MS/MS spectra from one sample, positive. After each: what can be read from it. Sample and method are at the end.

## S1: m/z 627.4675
89.0592 76 C4H9O2+
133.0853 73 C6H13O3+
177.1120 54 C8H17O4+
221.1400 24
257.2481 30 C16H33O2+
265.1642 21 C12H25O6+
445.3658 25
459.2841 24
624.0347 43
627.4660 100 C32H67O11+ precursor
Call: Ion C32H67O11+, likely [M+H]+ of C32H66O11; structure open. Likely class: Organooxygen compounds. RT 381 s.
Chance of each structure for C32H66O11 [M+H]+: CCCCCCCCCCCCOCCOCCOCCOCCOCCOCCOCCOCCOCCOCCO, p=0.43; something else, p=0.57

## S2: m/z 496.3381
89.0594 5
104.1060 16 C5H14NO+
133.0824 8
184.0725 50 C5H15NO4P+
221.1381 5
441.3789 4
493.2903 5
493.3550 6
494.2998 5
496.3376 100 C24H51NO7P+ precursor
Call: Lipid: LPC 16:0 (C24H50NO7P, [M+H]+). RT 365 s.

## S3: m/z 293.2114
131.0858 16 C10H11+
147.1134 24
149.0947 24
163.1167 14
177.1263 15 C12H17O+
177.1638 17 C13H21+
189.1170 14
275.1991 100 C18H27O2+
276.2041 37
293.2119 70 C18H29O3+ precursor
Call: The ion is C18H29O3+. RT 278 s.

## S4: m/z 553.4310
85.0992 13
89.0592 78 C4H9O2+
133.0857 99 C6H13O3+
177.1133 47
183.2095 25 C13H27+
221.1389 17 C10H21O5+
315.2867 12
327.2009 12 C14H31O8+
371.2276 100 C16H35O9+
553.4299 84 C29H61O9+ precursor
Call: Ion C29H61O9+, likely [M+H]+ of C29H60O9; structure open. RT 395 s.
Chance of each structure for C29H60O9 [M+H]+: CCCCCCCCCCCCCOCCOCCOCCOCCOCCOCCOCCOCCO, p=0.36; CC(C)CCCCCCCCCCOCCOCCOCCOCCOCCOCCOCCOCCO, p=0.05; something else, p=0.59

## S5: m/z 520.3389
86.0936 7
104.1070 20 C5H14NO+
107.0846 5 C8H11+
155.1039 5
184.0741 64
307.2464 6
502.3282 5 C26H49NO6P+
517.3181 32
518.3679 7
520.3413 100 C26H51NO7P+ precursor
Call: [M+H]+ of LPC 18:2, C26H50NO7P (rule-based lipid annotation). Double-bond position and branching are not determined. RT 346 s.

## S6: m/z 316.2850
88.0752 26 C4H10NO+
106.0856 100 C4H12NO2+
107.0891 4
255.2320 18 C16H31O2+
256.2384 4
298.2729 4
316.2845 94 C18H38NO3+ precursor
Call: The ion is C18H38NO3+. RT 343 s.

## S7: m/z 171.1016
83.0478 9
85.0640 9 C5H9O+
93.0700 8 C7H9+
99.0440 36 C5H7O2+
101.0225 24 C4H5O3+
107.0852 29 C8H11+
111.0428 18
125.0955 14 C8H13O+
135.0803 8 C9H11O+
171.1022 100 C9H15O3+ precursor
Call: The ion is C9H15O3+. RT 229 s.

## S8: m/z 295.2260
123.1152 13
125.0959 18 C8H13O+
139.1118 16 C9H15O+
151.1134 14
171.1017 12 C9H15O3+
189.1226 16
277.2163 100 C18H29O2+
278.2147 16
293.2045 14
295.2255 56 C18H31O3+ precursor
Call: The ion is C18H31O3+. RT 240 s.

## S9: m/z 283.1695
107.0484 100 C7H7O+
108.0520 10
133.0650 6 C9H9O+
147.0803 7 C10H11O+
189.1279 26 C13H17O+
190.1282 2
283.1703 44 C19H23O2+ precursor
Call: The ion is C19H23O2+. RT 248 s.
Chance of each structure for C19H24O3 [M+H-H2O]+: Centrolobol, Oc1ccc(CCCCC(O)CCc2ccc(O)cc2)cc1, p=0.10; something else, p=0.90

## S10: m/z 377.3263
85.1018 9 C6H13+
89.0589 38
107.0700 6 C4H11O3+
113.1304 6
133.0855 28
177.1115 12
183.2118 5
195.1229 100 C8H19O5+
196.1263 10
377.3270 37 C21H45O5+ precursor
Call: Ion C21H45O5+, likely [M+H]+ of C21H44O5; structure open. RT 393 s.
Chance of each structure for C21H44O5 [M+H]+: 2-[2-[2-(2-tridecoxyethoxy)ethoxy]ethoxy]ethanol, CCCCCCCCCCCCCOCCOCCOCCOCCO, p=0.43; 2-[2-[2-[2-(11-methyldodecoxy)ethoxy]ethoxy]ethoxy]ethanol, CC(C)CCCCCCCCCCOCCOCCOCCOCCO, p=0.05; something else, p=0.52

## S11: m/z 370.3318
88.0751 16 C4H10NO+
106.0856 72 C4H12NO2+
107.0892 2
309.2788 13 C20H37O2+
310.2827 2
352.3224 5
370.3324 100 C22H44NO3+ precursor
Call: C22H43NO3, [M+H]+: FA 18:1 amide of diethanolamine or an isomer (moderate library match). RT 396 s.
